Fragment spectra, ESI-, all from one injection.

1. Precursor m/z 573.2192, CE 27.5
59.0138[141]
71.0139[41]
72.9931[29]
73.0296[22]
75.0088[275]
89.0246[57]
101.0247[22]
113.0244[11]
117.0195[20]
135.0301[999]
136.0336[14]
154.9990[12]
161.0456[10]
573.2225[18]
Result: Formula only (level 4): ion C26H37O14-; adduct uncertain.
Assigned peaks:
  573.2225 C26H37O14- precursor
  135.0301 C4H7O5-
  89.0246 C3H5O3-
  75.0088 C2H3O3-
  71.0139 C3H3O2-
  59.0138 C2H3O2-

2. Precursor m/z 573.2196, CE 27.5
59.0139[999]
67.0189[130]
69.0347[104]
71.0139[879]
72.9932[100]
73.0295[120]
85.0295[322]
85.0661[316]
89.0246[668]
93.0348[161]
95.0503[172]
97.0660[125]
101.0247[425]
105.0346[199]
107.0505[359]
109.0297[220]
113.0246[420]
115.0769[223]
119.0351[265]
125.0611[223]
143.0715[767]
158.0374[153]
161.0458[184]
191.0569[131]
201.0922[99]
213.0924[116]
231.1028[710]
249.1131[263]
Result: Ion formula C26H37O14-; adduct and structure open. Estimated probability 1.00.
Assigned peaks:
  249.1131 C14H17O4-
  231.1028 C14H15O3-
  213.0924 C14H13O2-
  201.0922 C13H13O2-
  191.0569 C7H11O6-
  161.0458 C6H9O5-
  158.0374 C10H6O2-•
  143.0715 C7H11O3-
  125.0611 C7H9O2-
  119.0351 C4H7O4-
  115.0769 C6H11O2-
  113.0246 C5H5O3-
  109.0297 C6H5O2-
  107.0505 C7H7O-
  105.0346 C7H5O-
  101.0247 C4H5O3-
  97.0660 C6H9O-
  95.0503 C6H7O-
  93.0348 C6H5O-
  89.0246 C3H5O3-
  85.0661 C5H9O-
  85.0295 C4H5O2-
  73.0295 C3H5O2-
  72.9932 C2HO3-
  71.0139 C3H3O2-
  69.0347 C4H5O-
  67.0189 C4H3O-
  59.0139 C2H3O2-

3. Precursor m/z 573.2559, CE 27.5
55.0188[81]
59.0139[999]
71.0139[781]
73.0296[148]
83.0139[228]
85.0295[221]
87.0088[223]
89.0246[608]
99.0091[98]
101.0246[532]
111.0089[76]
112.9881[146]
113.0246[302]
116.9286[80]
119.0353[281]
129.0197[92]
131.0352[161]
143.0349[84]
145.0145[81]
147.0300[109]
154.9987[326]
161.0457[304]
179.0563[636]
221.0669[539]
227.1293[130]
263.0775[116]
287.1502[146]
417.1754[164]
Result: Ion formula C27H41O13-; adduct and structure open. Estimated probability 1.00.
Assigned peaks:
  287.1502 C14H23O6-
  263.0775 C10H15O8-
  227.1293 C12H19O4-
  221.0669 C8H13O7-
  179.0563 C6H11O6-
  161.0457 C6H9O5-
  147.0300 C5H7O5-
  145.0145 C5H5O5-
  143.0349 C6H7O4-
  131.0352 C5H7O4-
  129.0197 C5H5O4-
  119.0353 C4H7O4-
  113.0246 C5H5O3-
  112.9881 C4HO4-
  111.0089 C5H3O3-
  101.0246 C4H5O3-
  99.0091 C4H3O3-
  89.0246 C3H5O3-
  87.0088 C3H3O3-
  85.0295 C4H5O2-
  83.0139 C4H3O2-
  73.0296 C3H5O2-
  71.0139 C3H3O2-
  59.0139 C2H3O2-
  55.0188 C3H3O-

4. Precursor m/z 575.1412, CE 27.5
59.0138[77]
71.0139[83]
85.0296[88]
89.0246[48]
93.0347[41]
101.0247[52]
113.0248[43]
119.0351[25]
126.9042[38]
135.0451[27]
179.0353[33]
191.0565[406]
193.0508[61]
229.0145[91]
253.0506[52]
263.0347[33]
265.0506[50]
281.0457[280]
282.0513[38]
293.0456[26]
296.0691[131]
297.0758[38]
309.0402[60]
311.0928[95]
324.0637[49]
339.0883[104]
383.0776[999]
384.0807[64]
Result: Ion formula C27H27O14-; adduct and structure open. Estimated probability 1.00.
Assigned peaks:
  383.0776 C20H15O8-
  339.0883 C19H15O6-
  311.0928 C18H15O5-
  296.0691 C17H12O5-•
  281.0457 C16H9O5-
  265.0506 C16H9O4-
  253.0506 C15H9O4-
  193.0508 C10H9O4-
  191.0565 C7H11O6-
  113.0248 C5H5O3-
  101.0247 C4H5O3-
  93.0347 C6H5O-
  89.0246 C3H5O3-
  85.0296 C4H5O2-
  71.0139 C3H3O2-
  59.0138 C2H3O2-

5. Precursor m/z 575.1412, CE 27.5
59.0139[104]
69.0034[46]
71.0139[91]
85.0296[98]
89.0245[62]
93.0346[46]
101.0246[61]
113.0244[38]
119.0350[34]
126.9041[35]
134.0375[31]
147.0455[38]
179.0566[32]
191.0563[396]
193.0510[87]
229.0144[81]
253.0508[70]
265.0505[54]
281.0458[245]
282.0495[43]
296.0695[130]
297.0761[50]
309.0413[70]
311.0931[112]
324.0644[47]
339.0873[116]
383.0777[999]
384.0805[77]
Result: Ion formula C27H27O14-; adduct and structure open. Estimated probability 1.00.
Assigned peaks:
  383.0777 C20H15O8-
  339.0873 C19H15O6-
  311.0931 C18H15O5-
  309.0413 C17H9O6-
  296.0695 C17H12O5-•
  281.0458 C16H9O5-
  265.0505 C16H9O4-
  253.0508 C15H9O4-
  193.0510 C10H9O4-
  191.0563 C7H11O6-
  101.0246 C4H5O3-
  93.0346 C6H5O-
  89.0245 C3H5O3-
  85.0296 C4H5O2-
  71.0139 C3H3O2-
  59.0139 C2H3O2-

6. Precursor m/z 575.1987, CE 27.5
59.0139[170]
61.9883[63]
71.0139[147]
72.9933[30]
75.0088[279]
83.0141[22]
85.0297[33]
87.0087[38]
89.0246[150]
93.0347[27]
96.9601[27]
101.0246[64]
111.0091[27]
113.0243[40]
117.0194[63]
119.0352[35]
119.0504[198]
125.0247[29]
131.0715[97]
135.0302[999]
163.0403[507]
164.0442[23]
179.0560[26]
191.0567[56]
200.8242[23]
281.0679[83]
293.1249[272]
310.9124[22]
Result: Ion formula probably C25H35O15-. Estimated probability 0.51.
Assigned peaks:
  293.1249 C12H21O8-
  281.0679 C13H13O7-
  191.0567 C7H11O6-
  163.0403 C9H7O3-
  135.0302 C4H7O5-
  131.0715 C6H11O3-
  119.0504 C8H7O-
  117.0194 C4H5O4-
  113.0243 C5H5O3-
  101.0246 C4H5O3-
  89.0246 C3H5O3-
  75.0088 C2H3O3-
  71.0139 C3H3O2-
  59.0139 C2H3O2-

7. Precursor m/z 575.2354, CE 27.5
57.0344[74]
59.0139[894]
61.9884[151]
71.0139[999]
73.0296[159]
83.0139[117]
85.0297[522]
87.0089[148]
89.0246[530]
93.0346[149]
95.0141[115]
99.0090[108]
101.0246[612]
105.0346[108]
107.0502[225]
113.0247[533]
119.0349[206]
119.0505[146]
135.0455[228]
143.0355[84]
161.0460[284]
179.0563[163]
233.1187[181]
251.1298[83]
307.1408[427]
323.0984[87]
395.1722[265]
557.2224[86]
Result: Ion formula probably C26H39O14-. Estimated probability 0.80.
Assigned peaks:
  395.1722 C20H27O8-
  323.0984 C12H19O10-
  307.1408 C13H23O8-
  251.1298 C14H19O4-
  233.1187 C14H17O3-
  179.0563 C6H11O6-
  161.0460 C6H9O5-
  143.0355 C6H7O4-
  135.0455 C8H7O2-
  119.0505 C8H7O-
  119.0349 C4H7O4-
  113.0247 C5H5O3-
  107.0502 C7H7O-
  105.0346 C7H5O-
  101.0246 C4H5O3-
  99.0090 C4H3O3-
  95.0141 C5H3O2-
  93.0346 C6H5O-
  89.0246 C3H5O3-
  87.0089 C3H3O3-
  85.0297 C4H5O2-
  83.0139 C4H3O2-
  73.0296 C3H5O2-
  71.0139 C3H3O2-
  59.0139 C2H3O2-
  57.0344 C3H5O-

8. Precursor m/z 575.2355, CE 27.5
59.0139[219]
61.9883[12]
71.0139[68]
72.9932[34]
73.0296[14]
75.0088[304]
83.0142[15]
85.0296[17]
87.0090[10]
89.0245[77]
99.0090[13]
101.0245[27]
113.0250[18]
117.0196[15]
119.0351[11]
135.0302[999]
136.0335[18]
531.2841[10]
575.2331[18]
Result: Level 4: C26H39O14-.
Assigned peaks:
  575.2331 C26H39O14- precursor
  135.0302 C4H7O5-
  89.0245 C3H5O3-
  75.0088 C2H3O3-
  71.0139 C3H3O2-
  59.0139 C2H3O2-

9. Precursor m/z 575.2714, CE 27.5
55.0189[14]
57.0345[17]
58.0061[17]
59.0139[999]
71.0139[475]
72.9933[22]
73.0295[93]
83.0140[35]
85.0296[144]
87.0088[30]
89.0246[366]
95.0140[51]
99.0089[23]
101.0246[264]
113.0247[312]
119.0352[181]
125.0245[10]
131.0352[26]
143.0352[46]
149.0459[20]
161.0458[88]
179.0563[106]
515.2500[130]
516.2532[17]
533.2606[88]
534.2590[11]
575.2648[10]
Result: Ion formula C27H43O13-; adduct and structure open. Estimated probability 1.00.
Assigned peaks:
  533.2606 C25H41O12- (loss of C2H2O)
  515.2500 C25H39O11- (loss of C2H4O2)
  179.0563 C6H11O6-
  161.0458 C6H9O5-
  143.0352 C6H7O4-
  119.0352 C4H7O4-
  113.0247 C5H5O3-
  101.0246 C4H5O3-
  95.0140 C5H3O2-
  89.0246 C3H5O3-
  85.0296 C4H5O2-
  73.0295 C3H5O2-
  71.0139 C3H3O2-
  59.0139 C2H3O2-

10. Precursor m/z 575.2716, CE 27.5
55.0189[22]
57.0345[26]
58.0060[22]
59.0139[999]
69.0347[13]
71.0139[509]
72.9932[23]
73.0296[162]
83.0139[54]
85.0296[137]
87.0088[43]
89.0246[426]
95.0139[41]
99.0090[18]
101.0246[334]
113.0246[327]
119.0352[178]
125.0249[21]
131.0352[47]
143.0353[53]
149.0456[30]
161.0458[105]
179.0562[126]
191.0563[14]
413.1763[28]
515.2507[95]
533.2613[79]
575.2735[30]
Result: Ion formula C27H43O13-; adduct and structure open. Estimated probability 1.00.
Assigned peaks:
  575.2735 C27H43O13- precursor
  533.2613 C25H41O12- (loss of C2H2O)
  515.2507 C25H39O11- (loss of C2H4O2)
  179.0562 C6H11O6-
  161.0458 C6H9O5-
  143.0353 C6H7O4-
  131.0352 C5H7O4-
  119.0352 C4H7O4-
  113.0246 C5H5O3-
  101.0246 C4H5O3-
  95.0139 C5H3O2-
  89.0246 C3H5O3-
  87.0088 C3H3O3-
  85.0296 C4H5O2-
  83.0139 C4H3O2-
  73.0296 C3H5O2-
  71.0139 C3H3O2-
  59.0139 C2H3O2-

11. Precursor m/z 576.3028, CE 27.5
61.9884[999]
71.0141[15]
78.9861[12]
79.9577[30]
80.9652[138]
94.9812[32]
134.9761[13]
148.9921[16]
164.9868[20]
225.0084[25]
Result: Unknown.

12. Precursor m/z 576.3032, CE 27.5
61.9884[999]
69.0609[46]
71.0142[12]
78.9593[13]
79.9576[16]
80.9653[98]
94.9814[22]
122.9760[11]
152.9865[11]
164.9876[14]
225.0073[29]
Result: No annotation.

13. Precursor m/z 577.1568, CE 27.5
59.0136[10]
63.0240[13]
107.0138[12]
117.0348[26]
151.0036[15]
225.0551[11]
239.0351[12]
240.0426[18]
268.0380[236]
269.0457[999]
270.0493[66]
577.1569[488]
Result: C27H30O14, seen as [M-H]-. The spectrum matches Rhoifolin, CC1OC(OC2C(Oc3cc(O)c4c(=O)cc(-c5ccc(O)cc5)oc4c3)OC(CO)C(O)C2O)C(O)C(O)C1O (MSI level 2). Ambiguous: CC1OC(Oc2ccc(-c3cc(=O)c4c(O)cc(OC5OC(CO)C(O)C(O)C5O)cc4o3)cc2)C(O)C(O)C1O fits too. (Phenylpropanoids and polyketides / Flavonoids). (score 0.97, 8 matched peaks).
Assigned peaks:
  577.1569 C27H29O14- precursor
  269.0457 C15H9O5-
  268.0380 C15H8O5-•
  117.0348 C8H5O-

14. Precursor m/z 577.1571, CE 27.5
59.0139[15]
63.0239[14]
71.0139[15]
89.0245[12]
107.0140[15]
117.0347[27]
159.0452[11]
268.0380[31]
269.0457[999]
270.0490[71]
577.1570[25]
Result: Level 2: Rhoifolin | C27H30O14 | [M-H]- | c12cc(OC3OC(CO)C(O)C(O)C3OC3OC(C)C(O)C(O)C3O)cc(O)c1c(=O)cc(-c1ccc(O)cc1)o2 Could also be CC1OC(OC2OC(COc3cc(O)c4c(=O)cc(-c5ccc(O)cc5)oc4c3)C(O)C(O)C2O)C(O)C(O)C1O. Class: Phenylpropanoids and polyketides / Flavonoids. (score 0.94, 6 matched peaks).
Assigned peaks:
  577.1570 C27H29O14- precursor
  269.0457 C15H9O5-

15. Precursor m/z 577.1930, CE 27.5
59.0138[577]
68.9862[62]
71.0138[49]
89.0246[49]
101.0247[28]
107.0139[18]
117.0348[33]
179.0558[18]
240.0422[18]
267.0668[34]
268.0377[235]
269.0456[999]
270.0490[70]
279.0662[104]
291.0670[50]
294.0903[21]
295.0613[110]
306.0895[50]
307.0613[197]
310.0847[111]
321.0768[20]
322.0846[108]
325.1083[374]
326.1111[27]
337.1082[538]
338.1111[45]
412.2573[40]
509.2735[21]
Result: Likely formula C26H30O11 ([M+CH3COO]-, ion C28H33O13-). Estimated probability 0.82.
Possible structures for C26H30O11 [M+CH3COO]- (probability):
  10% COc1cc(C2Oc3c(OC)cc(C=CC=O)cc3C2COC2OC(CO)C(O)C(O)C2O)ccc1O
  90% other
Assigned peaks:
  337.1082 C20H17O5-
  325.1083 C19H17O5-
  322.0846 C19H14O5-•
  310.0847 C18H14O5-•
  307.0613 C18H11O5-
  295.0613 C17H11O5-
  291.0670 C18H11O4-
  279.0662 C17H11O4-
  269.0456 C15H9O5-
  268.0377 C15H8O5-•
  89.0246 C3H5O3-
  71.0138 C3H3O2-
  59.0138 C2H3O2-

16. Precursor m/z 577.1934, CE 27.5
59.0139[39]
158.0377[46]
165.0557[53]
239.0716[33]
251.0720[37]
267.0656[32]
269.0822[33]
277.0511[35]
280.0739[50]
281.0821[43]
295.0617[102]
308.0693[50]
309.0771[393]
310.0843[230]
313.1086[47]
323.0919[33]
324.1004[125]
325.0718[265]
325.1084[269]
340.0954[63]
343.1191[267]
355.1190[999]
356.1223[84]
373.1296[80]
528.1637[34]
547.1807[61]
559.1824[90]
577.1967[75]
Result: Likely formula C28H34O13 ([M-H]-, ion C28H33O13-). Estimated probability 0.99.
Assigned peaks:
  577.1967 C28H33O13- precursor
  559.1824 C28H31O12- (loss of H2O)
  373.1296 C20H21O7-
  355.1190 C20H19O6-
  343.1191 C19H19O6-
  325.1084 C19H17O5-
  325.0718 C18H13O6-
  324.1004 C19H16O5-•
  313.1086 C18H17O5-
  309.0771 C18H13O5-
  295.0617 C17H11O5-
  281.0821 C17H13O4-
  165.0557 C9H9O3-

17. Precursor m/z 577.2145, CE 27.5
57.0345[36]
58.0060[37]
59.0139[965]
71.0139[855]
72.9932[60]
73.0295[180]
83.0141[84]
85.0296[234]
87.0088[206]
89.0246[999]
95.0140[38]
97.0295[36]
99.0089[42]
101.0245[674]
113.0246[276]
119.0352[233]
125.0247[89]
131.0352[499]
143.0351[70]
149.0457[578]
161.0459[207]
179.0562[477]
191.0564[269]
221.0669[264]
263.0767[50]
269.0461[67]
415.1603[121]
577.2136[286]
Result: Ion formula C25H37O15-; adduct and structure open. Estimated probability 0.99.
Assigned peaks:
  577.2136 C25H37O15- precursor
  269.0461 C15H9O5-
  221.0669 C8H13O7-
  191.0564 C7H11O6-
  179.0562 C6H11O6-
  161.0459 C6H9O5-
  149.0457 C5H9O5-
  143.0351 C6H7O4-
  131.0352 C5H7O4-
  125.0247 C6H5O3-
  119.0352 C4H7O4-
  113.0246 C5H5O3-
  101.0245 C4H5O3-
  99.0089 C4H3O3-
  89.0246 C3H5O3-
  87.0088 C3H3O3-
  85.0296 C4H5O2-
  83.0141 C4H3O2-
  73.0295 C3H5O2-
  72.9932 C2HO3-
  71.0139 C3H3O2-
  59.0139 C2H3O2-

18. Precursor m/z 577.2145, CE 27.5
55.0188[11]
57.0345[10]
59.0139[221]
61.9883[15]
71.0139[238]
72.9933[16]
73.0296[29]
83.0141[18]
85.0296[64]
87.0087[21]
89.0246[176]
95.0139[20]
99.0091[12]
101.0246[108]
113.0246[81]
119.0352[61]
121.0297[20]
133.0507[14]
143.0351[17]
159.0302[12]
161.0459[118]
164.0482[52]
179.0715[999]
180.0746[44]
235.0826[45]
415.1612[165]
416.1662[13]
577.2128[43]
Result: Ion formula C25H37O15-; adduct and structure open. Estimated probability 0.97.
Assigned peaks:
  577.2128 C25H37O15- precursor
  415.1612 C19H27O10-
  235.0826 C9H15O7-
  179.0715 C10H11O3-
  161.0459 C6H9O5-
  119.0352 C4H7O4-
  113.0246 C5H5O3-
  101.0246 C4H5O3-
  89.0246 C3H5O3-
  85.0296 C4H5O2-
  71.0139 C3H3O2-
  59.0139 C2H3O2-

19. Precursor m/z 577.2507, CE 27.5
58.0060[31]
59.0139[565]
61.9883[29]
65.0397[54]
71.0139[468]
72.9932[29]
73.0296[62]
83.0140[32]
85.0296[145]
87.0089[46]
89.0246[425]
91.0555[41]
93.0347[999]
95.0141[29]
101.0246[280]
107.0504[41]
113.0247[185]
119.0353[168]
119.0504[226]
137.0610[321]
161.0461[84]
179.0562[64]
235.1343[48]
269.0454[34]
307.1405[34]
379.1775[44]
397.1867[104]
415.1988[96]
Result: Likely formula C26H42O14 ([M-H]-, ion C26H41O14-). Estimated probability 0.91.
Assigned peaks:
  415.1988 C20H31O9-
  397.1867 C20H29O8-
  379.1775 C20H27O7-
  235.1343 C14H19O3-
  179.0562 C6H11O6-
  161.0461 C6H9O5-
  137.0610 C8H9O2-
  119.0504 C8H7O-
  119.0353 C4H7O4-
  113.0247 C5H5O3-
  107.0504 C7H7O-
  101.0246 C4H5O3-
  93.0347 C6H5O-
  91.0555 C7H7-
  89.0246 C3H5O3-
  87.0089 C3H3O3-
  85.0296 C4H5O2-
  73.0296 C3H5O2-
  71.0139 C3H3O2-
  65.0397 C5H5-
  59.0139 C2H3O2-

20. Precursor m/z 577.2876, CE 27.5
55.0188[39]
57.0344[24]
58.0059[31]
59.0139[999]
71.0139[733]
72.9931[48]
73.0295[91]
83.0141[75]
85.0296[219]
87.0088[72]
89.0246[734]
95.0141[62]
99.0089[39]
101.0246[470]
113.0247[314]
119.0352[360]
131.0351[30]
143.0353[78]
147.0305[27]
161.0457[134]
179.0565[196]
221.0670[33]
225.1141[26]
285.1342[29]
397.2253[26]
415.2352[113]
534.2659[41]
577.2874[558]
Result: Likely formula C27H46O13 ([M-H]-, ion C27H45O13-). Class: Prenol lipids. Estimated probability 0.95.
Assigned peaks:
  577.2874 C27H45O13- precursor
  415.2352 C21H35O8-
  179.0565 C6H11O6-
  161.0457 C6H9O5-
  143.0353 C6H7O4-
  119.0352 C4H7O4-
  113.0247 C5H5O3-
  101.0246 C4H5O3-
  95.0141 C5H3O2-
  89.0246 C3H5O3-
  87.0088 C3H3O3-
  85.0296 C4H5O2-
  83.0141 C4H3O2-
  73.0295 C3H5O2-
  72.9931 C2HO3-
  71.0139 C3H3O2-
  59.0139 C2H3O2-

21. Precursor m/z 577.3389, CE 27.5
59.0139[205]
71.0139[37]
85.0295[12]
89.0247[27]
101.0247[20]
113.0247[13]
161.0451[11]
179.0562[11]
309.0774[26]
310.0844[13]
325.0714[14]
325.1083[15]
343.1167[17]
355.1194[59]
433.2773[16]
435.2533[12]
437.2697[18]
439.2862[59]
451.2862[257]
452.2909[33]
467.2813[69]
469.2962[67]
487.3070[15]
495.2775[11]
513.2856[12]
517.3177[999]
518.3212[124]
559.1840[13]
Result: Ion formula C32H49O9-; adduct and structure open. Estimated probability 0.91.
Assigned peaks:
  517.3177 C30H45O7- (loss of C2H4O2)
  469.2962 C29H41O5-
  467.2813 C29H39O5-
  451.2862 C29H39O4-
  439.2862 C28H39O4-
  59.0139 C2H3O2-

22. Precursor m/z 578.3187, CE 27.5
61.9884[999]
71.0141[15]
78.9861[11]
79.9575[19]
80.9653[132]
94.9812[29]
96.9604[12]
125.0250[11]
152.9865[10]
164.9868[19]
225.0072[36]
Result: No annotation.

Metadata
Species named by the depositors: Platycodon grandiflorus
Instrument: Q Exactive
Study: Reference metabolome of Platycodon grandiflorus, several tissues, redundant spectra removed
